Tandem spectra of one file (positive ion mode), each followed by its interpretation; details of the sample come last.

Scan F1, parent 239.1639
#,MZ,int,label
1,67.0543,222,C5H7+ loss of C9H16O3
2,69.0700,74,C5H9+ loss of C9H14O3
3,71.0492,135,C4H7O+ loss of C10H16O2
4,79.0543,65,C6H7+ loss of C8H16O3
5,81.0698,261,C6H9+ loss of C8H14O3
6,89.0600,43,
7,91.0543,60,C7H7+ loss of C7H16O3
8,93.0701,139,C7H9+ loss of C7H14O3
9,95.0492,709,C6H7O+ loss of C8H16O2
10,95.0856,191,C7H11+ loss of C7H12O3
11,97.0652,320,C6H9O+ loss of C8H14O2
12,105.0337,69,C7H5O+ loss of C7H18O2
13,105.0699,70,C8H9+ loss of C6H14O3
14,109.0650,291,C7H9O+ loss of C7H14O2
15,109.1010,87,C8H13+ loss of C6H10O3
16,111.0807,53,C7H11O+ loss of C7H12O2
17,119.0857,55,C9H11+ loss of C5H12O3
18,121.1007,85,C9H13+ loss of C5H10O3
19,123.0807,48,C8H11O+ loss of C6H12O2
20,125.0965,41,C8H13O+ loss of C6H10O2
21,133.1009,42,C10H13+ loss of C4H10O3
22,137.0956,48,C9H13O+ loss of C5H10O2
23,163.0758,47,
24,163.1112,55,C11H15O+ loss of C3H8O2
25,185.1327,41,C14H17+ loss of 3 H2O
26,194.1178,350,
27,195.1062,48,
28,195.1384,74,C12H19O2+ loss of C2H4O
29,221.1539,999,C14H21O2+ loss of H2O
30,239.1636,963,precursor
Interpretation: Ion formula C14H23O3+; adduct and structure open. Estimated probability 0.99.

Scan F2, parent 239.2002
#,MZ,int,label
1,57.0703,402,C4H9+ loss of C11H18O2
2,67.0545,482,C5H7+ loss of C10H20O2
3,69.0702,372,C5H9+ loss of C10H18O2
4,71.0493,392,C4H7O+ loss of C11H20O
5,79.0544,215,C6H7+ loss of C9H20O2
6,81.0700,819,C6H9+ loss of C9H18O2
7,83.0856,311,C6H11+ loss of C9H16O2
8,85.0649,270,C5H9O+ loss of C10H18O
9,85.1014,961,C6H13+ loss of C9H14O2
10,91.0544,255,C7H7+ loss of C8H20O2
11,93.0700,595,C7H9+ loss of C8H18O2
12,95.0492,176,C6H7O+ loss of C9H20O
13,95.0857,823,C7H11+ loss of C8H16O2
14,97.0648,222,C6H9O+ loss of C9H18O
15,97.1013,180,C7H13+ loss of C8H14O2
16,105.0698,196,C8H9+ loss of C7H18O2
17,107.0857,268,C8H11+ loss of C7H16O2
18,109.0648,184,C7H9O+ loss of C8H18O
19,109.1013,508,C8H13+ loss of C7H14O2
20,111.0806,659,C7H11O+ loss of C8H16O
21,113.0963,999,C7H13O+ loss of C8H14O
22,119.0859,453,C9H11+ loss of C6H16O2
23,121.1012,207,C9H13+ loss of C6H14O2
24,123.0806,260,C8H11O+ loss of C7H16O
25,133.1019,358,
26,135.1170,189,C10H15+ loss of C5H12O2
27,137.0964,211,C9H13O+ loss of C6H14O
28,175.1487,301,C13H19+ loss of C2H8O2
29,181.1586,302,C12H21O+ loss of C3H6O
30,194.1178,278,
31,195.1383,267,C12H19O2+ loss of C3H8
32,195.1745,257,C13H23O+ loss of C2H4O
33,203.1426,229,
34,221.1546,342,
35,221.1900,384,C15H25O+ loss of H2O
36,239.1977,315,
Interpretation: Ion formula C15H27O2+; adduct and structure open. Estimated probability 0.99.

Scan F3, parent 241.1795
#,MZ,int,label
1,55.0543,144,C4H7+ loss of C10H18O3
2,57.0701,844,C4H9+ loss of C10H16O3
3,67.0543,570,C5H7+ loss of C9H18O3
4,69.0699,537,C5H9+ loss of C9H16O3
5,71.0489,331,
6,71.0856,214,C5H11+ loss of C9H14O3
7,75.0260,670,
8,79.0542,330,C6H7+ loss of C8H18O3
9,81.0336,304,
10,81.0698,827,C6H9+ loss of C8H16O3
11,83.0854,341,C6H11+ loss of C8H14O3
12,85.0648,953,C5H9O+ loss of C9H16O2
13,85.1010,298,C6H13+ loss of C8H12O3
14,93.0365,526,
15,93.0700,564,C7H9+ loss of C7H16O3
16,95.0490,269,
17,95.0854,636,C7H11+ loss of C7H14O3
18,97.0647,245,C6H9O+ loss of C8H16O2
19,107.0856,443,C8H11+ loss of C6H14O3
20,109.1012,185,C8H13+ loss of C6H12O3
21,113.0963,447,
22,119.0851,275,C9H11+ loss of C5H14O3
23,121.1013,676,C9H13+ loss of C5H12O3
24,123.0798,143,C8H11O+ loss of C6H14O2
25,131.0522,202,
26,135.1167,149,C10H15+ loss of C4H10O3
27,139.0756,192,
28,177.1632,130,C13H21+ loss of CH2O2 + H2O
29,187.1474,141,C14H19+ loss of 3 H2O
30,194.1178,441,
31,195.1034,205,
32,195.1374,729,
33,195.1742,531,C13H23O+ loss of CH2O2
34,205.1583,201,C14H21O+ loss of 2 H2O
35,223.1691,999,C14H23O2+ loss of H2O
36,241.1793,298,precursor
Interpretation: Level 3: related to the [M+H-H2O]+ ion of 8-hydroxy-8-(3-octyloxiran-2-yl)octanoic acid, CCCCCCCCC1OC1C(O)CCCCCCC(=O)O, with -C4H8 (-56.0626 Da). Ion formula C14H25O3+. The link is tentative. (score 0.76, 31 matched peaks).

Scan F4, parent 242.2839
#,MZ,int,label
1,57.0702,14,C4H9+ (piece *CCCC)
2,81.0699,11,
3,100.1121,27,C6H14N+ loss of C10H22
4,130.1589,15,C8H20N+ loss of C8H16
5,142.1592,231,C9H20N+ loss of C7H16
6,184.2060,51,C12H26N+ loss of C4H10
7,186.2217,94,C12H28N+ loss of C4H8
8,194.1173,11,
9,195.1031,18,
10,195.1378,25,
11,195.1744,13,
12,242.2840,999,precursor
Interpretation: [M]+ of C16H36N: Tetrabutylammonium, CCCC[N+](CCCC)(CCCC)CCCC. Estimated probability 0.94.
Ranked candidates for C16H36N [M]+: Tetrabutylammonium, CCCC[N+](CCCC)(CCCC)CCCC (94%); none of these (6%)

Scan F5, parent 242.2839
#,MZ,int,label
1,57.0703,331,C4H9+ loss of C12H27N
2,69.9640,94,
3,71.0857,299,C5H11+ loss of C11H25N
4,85.1013,171,C6H13+ loss of C10H23N
5,194.1179,42,
6,195.1034,26,
7,195.1389,46,
8,195.1747,63,
9,242.2844,999,precursor
Interpretation: Ion formula C16H36N+; adduct and structure open. Likely class: Organonitrogen compounds. Estimated probability 1.00.

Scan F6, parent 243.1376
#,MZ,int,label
1,145.1012,214,C11H13+ loss of C5H6O2
2,155.0856,181,C12H11+ loss of C4H8O2
3,159.0804,67,C11H11O+ loss of C5H8O
4,172.0888,120,C12H12O+•
5,173.0963,957,C12H13O+ loss of C4H6O
6,183.0806,138,C13H11O+ loss of C3H8O
7,187.1120,429,C13H15O+ loss of C3H4O
8,194.1177,110,
9,195.1387,109,
10,195.1751,68,
11,200.0829,39,
12,201.0913,185,C13H13O2+ loss of C3H6
13,225.1274,87,C16H17O+ loss of H2O
14,243.1380,999,precursor
Interpretation: Ion formula C16H19O2+; adduct and structure open. Estimated probability 0.99.

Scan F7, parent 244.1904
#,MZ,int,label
1,69.0699,82,C5H9+ loss of C8H17NO3
2,81.0701,161,C6H9+ loss of C7H17NO3
3,83.0856,156,C6H11+ loss of C7H15NO3
4,93.0701,63,C7H9+ loss of C6H17NO3
5,95.0857,66,C7H11+ loss of C6H15NO3
6,97.1012,95,C7H13+ loss of C6H13NO3
7,107.0858,70,C8H11+ loss of C5H15NO3
8,121.1014,77,C9H13+ loss of C4H13NO3
9,163.1485,169,C12H19+ loss of CH7NO3
10,180.1749,251,C12H22N+ loss of CH2O2 + H2O
11,181.1594,51,C12H21O+ loss of CH5NO2
12,194.1178,50,
13,226.1805,999,C13H24NO2+ loss of H2O
Interpretation: Likely formula C13H25NO3 ([M+H]+, ion C13H26NO3+). Estimated probability 0.98.
Ranked candidates for C13H25NO3 [M+H]+: 13-amino-13-oxotridecanoic acid, NC(=O)CCCCCCCCCCCC(=O)O (in silico) (21%); none of these (79%)

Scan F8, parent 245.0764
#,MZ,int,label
1,100.0393,128,C4H6NO2+ loss of C5H7NO4
2,120.0446,94,C7H6NO+ loss of C2H7NO5
3,125.0348,999,C5H5N2O2+ loss of C4H8O4
4,139.0505,68,C6H7N2O2+ loss of C3H6O4
5,148.0395,134,C8H6NO2+ loss of CH7NO4
6,155.0455,750,C6H7N2O3+ loss of C3H6O3
7,163.0501,274,C8H7N2O2+ loss of CH6O4
8,166.0507,65,C8H8NO3+ loss of CH5NO3
9,167.0452,320,C7H7N2O3+ loss of C2H6O3
10,179.0455,353,C8H7N2O3+ loss of CH6O3
11,191.0455,772,C9H7N2O3+ loss of 3 H2O
12,195.0872,102,
13,195.9130,57,
14,209.0560,916,C9H9N2O4+ loss of 2 H2O
15,245.0770,79,precursor
Interpretation: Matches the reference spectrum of Pseudouridine. Formula C9H12N2O6, ion [M+H]+, structure OCC1OC(c2cnc(O)nc2O)C(O)C1O.

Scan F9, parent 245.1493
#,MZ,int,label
1,71.0856,93,C5H11+ (piece *CCCCC)
2,83.0604,115,C4H7N2+ loss of C7H14O4
3,84.0444,227,C4H6NO+ loss of C7H15NO3
4,85.0284,93,
5,99.0803,129,C6H11O+ (piece *C(=O)CCCCC)
6,101.0710,87,C4H9N2O+ loss of C7H12O3
7,116.1068,101,C6H14NO+ (piece *NC(=O)CCCCC)
8,129.0658,282,C5H9N2O2+ loss of C6H12O2
9,130.0500,999,C5H8NO3+ (piece *C(CCC(N)=O)C(=O)O)
10,147.0765,254,C5H11N2O3+ (piece *NC(CCC(N)=O)C(=O)O)
Interpretation: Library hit: CCCCCC(=O)NC(CCC(N)=O)C(=O)O; C11H20N2O4; [M+H]+. A positional isomer or stereoisomer could give the same spectrum. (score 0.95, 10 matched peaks).

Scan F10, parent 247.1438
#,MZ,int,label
1,60.0811,500,C3H10N+ protonated trimethylamine
2,118.0651,101,C8H8N+ (piece *c1c[nH]c2ccccc12)
3,144.0810,72,C10H10N+ loss of C4H9NO2
4,146.0602,650,C9H8NO+ loss of C5H11NO
5,188.0706,999,C11H10NO2+ loss of C3H9N
Interpretation: Hypaphorine, C14H18N2O2, [M+H]+, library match (level 2). SMILES C[N+](C)(C)C(Cc1c[nH]c2ccccc12)C(=O)[O-].

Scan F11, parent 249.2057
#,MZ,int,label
1,57.0701,168,C4H9+ loss of C9H20O4
2,59.0495,999,C3H7O+ loss of C10H22O3
3,115.1119,62,C7H15O+ loss of C6H14O3
4,194.1166,88,
Interpretation: Likely formula C13H28O4 ([M+H]+, ion C13H29O4+). Estimated probability 0.98.
Ranked candidates for C13H28O4 [M+H]+: Tri(propylene glycol) butyl ether, CCCCOCC(C)OCC(C)OCC(C)O (11%); 2-[2-(2-butoxypropoxy)propoxy]propan-1-ol, CCCCOC(C)COC(C)COC(C)CO (4%); 3-[3-(3-butoxypropoxy)propoxy]propan-1-ol, CCCCOCCCOCCCOCCCO (3%); none of these (82%)

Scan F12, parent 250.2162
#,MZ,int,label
1,57.0701,44,C4H9+ loss of C12H19NO
2,69.0702,42,C5H9+ loss of C11H19NO
3,69.8964,51,
4,69.9026,68,
5,83.0856,89,C6H11+ loss of C10H17NO
6,93.0698,83,C7H9+ loss of C9H19NO
7,95.0857,106,C7H11+ loss of C9H17NO
8,98.9843,256,
9,107.0856,206,C8H11+ loss of C8H17NO
10,110.0971,46,C7H12N+ loss of C9H16O
11,121.1014,85,C9H13+ loss of C7H15NO
12,124.1123,91,C8H14N+ loss of C8H14O
13,135.1170,336,C10H15+ loss of C6H13NO
14,138.0913,277,C8H12NO+ loss of C8H16
15,149.1327,50,C11H17+ loss of C5H11NO
16,152.1433,135,C10H18N+ loss of C6H10O
17,191.1799,257,C14H23+ loss of C2H5NO
18,194.1544,71,C12H20NO+ loss of C4H8
19,195.1384,56,
20,195.1750,68,C13H23O+ loss of C3H5N
21,208.2063,999,C14H26N+ loss of C2H2O
22,209.1901,47,C14H25O+ loss of C2H3N
23,250.2160,574,precursor
Interpretation: Ion formula C16H28NO+; adduct and structure open. Estimated probability 0.99.

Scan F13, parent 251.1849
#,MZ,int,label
1,59.0495,999,C3H7O+ loss of C9H20O4
2,98.9842,467,
3,117.0910,166,C6H13O2+ loss of C6H14O3
Interpretation: Likely formula C12H26O5 ([M+H]+, ion C12H27O5+). Likely class: Organooxygen compounds. Estimated probability 0.95.
Ranked candidates for C12H26O5 [M+H]+: Tetrapropylene glycol, CC(O)COC(C)COC(C)COC(C)CO (46%); 3-[3-[3-(3-hydroxypropoxy)propoxy]propoxy]propan-1-ol, OCCCOCCCOCCCOCCCO (10%); CC(O)COCC(C)OC(C)COCC(C)O (6%); CC(O)COC(C)COCC(C)OCC(C)O (6%); 1-[2-[2-(2-hydroxypropoxy)propoxy]propoxy]propan-2-ol, CC(O)COCC(C)OCC(C)OCC(C)O (6%); none of these (26%)

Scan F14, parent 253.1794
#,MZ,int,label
1,55.0547,66,C4H7+ loss of C11H18O3
2,57.0703,126,C4H9+ loss of C11H16O3
3,67.0545,303,C5H7+ loss of C10H18O3
4,69.0699,293,C5H9+ loss of C10H16O3
5,71.0493,389,C4H7O+ loss of C11H18O2
6,71.0857,210,C5H11+ loss of C10H14O3
7,79.0543,165,C6H7+ loss of C9H18O3
8,81.0700,397,C6H9+ loss of C9H16O3
9,83.0857,176,C6H11+ loss of C9H14O3
10,85.0651,108,C5H9O+ loss of C10H16O2
11,91.0543,103,C7H7+ loss of C8H18O3
12,93.0700,191,C7H9+ loss of C8H16O3
13,95.0856,999,C7H11+ loss of C8H14O3
14,97.1013,139,C7H13+ loss of C8H12O3
15,98.9843,886,
16,99.0442,244,C5H7O2+ loss of C10H18O
17,99.0804,134,C6H11O+ loss of C9H14O2
18,101.0234,123,C4H5O3+ loss of C11H20
19,105.0702,119,C8H9+ loss of C7H16O3
20,107.0855,194,C8H11+ loss of C7H14O3
21,109.1014,411,C8H13+ loss of C7H12O3
22,113.0960,69,C7H13O+ loss of C8H12O2
23,119.0858,112,C9H11+ loss of C6H14O3
24,121.1014,188,C9H13+ loss of C6H12O3
25,123.1170,118,C9H15+ loss of C6H10O3
26,133.1014,178,C10H13+ loss of C5H12O3
27,135.1171,147,C10H15+ loss of C5H10O3
28,147.1176,62,C11H15+ loss of C4H10O3
29,151.1125,105,C10H15O+ loss of C5H10O2
30,169.1223,115,C10H17O2+ loss of C5H8O
31,194.1177,107,
32,195.1382,142,C12H19O2+ loss of C3H6O
33,195.1742,213,C13H23O+ loss of C2H2O2
34,207.1741,137,C14H23O+ loss of CH2O2
35,235.1695,326,C15H23O2+ loss of H2O
36,253.1801,261,precursor
Interpretation: Ion formula C15H25O3+; adduct and structure open. Estimated probability 1.00.

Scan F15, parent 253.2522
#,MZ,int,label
1,55.0544,39,C4H7+ loss of C13H26O
2,57.0701,187,C4H9+ loss of C13H24O
3,67.0543,108,C5H7+ loss of C12H26O
4,69.0699,122,C5H9+ loss of C12H24O
5,71.0491,370,C4H7O+ loss of C13H26
6,71.0855,164,C5H11+ loss of C12H22O
7,81.0698,184,C6H9+ loss of C11H24O
8,83.0855,115,C6H11+ loss of C11H22O
9,85.0645,19,C5H9O+ loss of C12H24
10,85.1012,97,C6H13+ loss of C11H20O
11,95.0854,224,C7H11+ loss of C10H22O
12,97.1011,77,C7H13+ loss of C10H20O
13,98.9841,228,
14,109.1011,131,C8H13+ loss of C9H20O
15,111.1172,17,C8H15+ loss of C9H18O
16,123.1165,39,C9H15+ loss of C8H18O
17,137.1323,18,C10H17+ loss of C7H16O
18,194.1174,18,
19,195.1218,35,
20,253.2520,999,precursor
Interpretation: Ion formula C17H33O+; adduct and structure open. Estimated probability 1.00.

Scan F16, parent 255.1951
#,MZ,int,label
1,55.0547,341,C4H7+
2,57.0703,931,C4H9+ loss of C11H18O3
3,67.0546,336,C5H7+ loss of C10H20O3
4,69.0702,546,C5H9+ loss of C10H18O3
5,71.0858,455,C5H11+ loss of C10H16O3
6,79.0543,363,C6H7+ loss of C9H20O3
7,81.0701,629,C6H9+ loss of C9H18O3
8,83.0857,597,C6H11+ loss of C9H16O3
9,85.1014,674,C6H13+ loss of C9H14O3
10,93.0702,317,C7H9+ loss of C8H18O3
11,95.0859,553,C7H11+ loss of C8H16O3
12,97.0651,348,C6H9O+ loss of C9H18O2
13,97.1012,281,C7H13+ loss of C8H14O3
14,98.9844,293,
15,99.0806,261,C6H11O+ loss of C9H16O2
16,107.0857,377,C8H11+ loss of C7H16O3
17,109.1013,354,C8H13+ loss of C7H14O3
18,111.0808,178,C7H11O+ loss of C8H16O2
19,113.0962,886,C7H13O+ loss of C8H14O2
20,121.1014,539,C9H13+ loss of C6H14O3
21,127.1117,348,
22,135.0805,179,
23,135.1169,274,C10H15+ loss of C5H12O3
24,139.0753,179,
25,149.1327,208,C11H17+ loss of C4H10O3
26,163.1484,206,
27,195.1022,837,
28,195.1387,231,
29,195.1749,222,
30,201.1643,206,C15H21+ loss of 3 H2O
31,213.9567,179,
32,219.1749,446,C15H23O+ loss of 2 H2O
33,219.2111,247,
34,237.1853,999,C15H25O2+ loss of H2O
35,237.2215,200,
36,255.1961,197,precursor
Interpretation: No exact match. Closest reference: 8-hydroxy-8-(3-octyloxiran-2-yl)octanoic acid, CCCCCCCCC1OC1C(O)CCCCCCC(=O)O ([M+H-H2O]+ 297.2424), shifted by -42.0470 (-C3H6). That gives C15H27O3+. The formula is firmer than the structure. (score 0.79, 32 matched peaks).

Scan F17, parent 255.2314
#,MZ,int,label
1,55.0546,278,C4H7+
2,57.0702,196,C4H9+ loss of C12H22O2
3,67.0545,376,C5H7+ loss of C11H24O2
4,69.0700,565,C5H9+ loss of C11H22O2
5,71.0493,230,C4H7O+ loss of C12H24O
6,71.0860,108,C5H11+ loss of C11H20O2
7,81.0699,999,C6H9+ loss of C10H22O2
8,83.0855,468,C6H11+ loss of C10H20O2
9,85.0649,71,C5H9O+ loss of C11H22O
10,93.0699,144,C7H9+ loss of C9H22O2
11,95.0856,449,C7H11+ loss of C9H20O2
12,96.0890,376,
13,97.1011,245,C7H13+ loss of C9H18O2
14,99.0801,41,C6H11O+ loss of C10H20O
15,107.0855,162,C8H11+ loss of C8H20O2
16,109.1011,274,C8H13+ loss of C8H18O2
17,110.1048,195,
18,122.1047,111,
19,123.1169,114,C9H15+ loss of C7H16O2
20,124.1201,145,
21,135.1171,52,C10H15+ loss of C6H16O2
22,136.1200,164,
23,137.1322,43,C10H17+ loss of C6H14O2
24,138.1359,92,
25,142.1306,76,
26,150.1356,119,
27,164.1514,54,
28,194.1178,92,
29,195.1036,50,
30,195.1228,91,
31,195.1740,197,C13H23O+ loss of C3H8O
32,220.2141,124,
Interpretation: Ion formula C16H31O2+; adduct and structure open. Estimated probability 0.99.

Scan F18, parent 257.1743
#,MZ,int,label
1,67.0543,140,C5H7+ loss of C9H18O4
2,69.0698,165,C5H9+ loss of C9H16O4
3,73.0991,50,
4,79.0542,77,C6H7+ loss of C8H18O4
5,81.0697,343,C6H9+ loss of C8H16O4
6,83.0856,61,C6H11+ loss of C8H14O4
7,91.0544,48,C7H7+ loss of C7H18O4
8,95.0857,339,C7H11+ loss of C7H14O4
9,99.0801,64,C6H11O+ loss of C8H14O3
10,107.0853,111,C8H11+ loss of C6H14O4
11,109.1010,179,C8H13+ loss of C6H12O4
12,131.0856,88,C10H11+ loss of C4H14O4
13,152.1245,61,
14,170.1931,55,
15,175.1481,80,C13H19+ loss of CH6O4
16,194.1176,515,
17,195.1031,134,
18,195.1379,714,C12H19O2+ loss of C2H6O2
19,195.1740,999,C13H23O+ loss of CH2O3
20,196.0904,134,
21,197.1329,56,
22,221.1530,72,C14H21O2+ loss of 2 H2O
23,239.1063,60,
24,249.1985,64,
Interpretation: Ion formula C14H25O4+; adduct and structure open. Estimated probability 0.97.
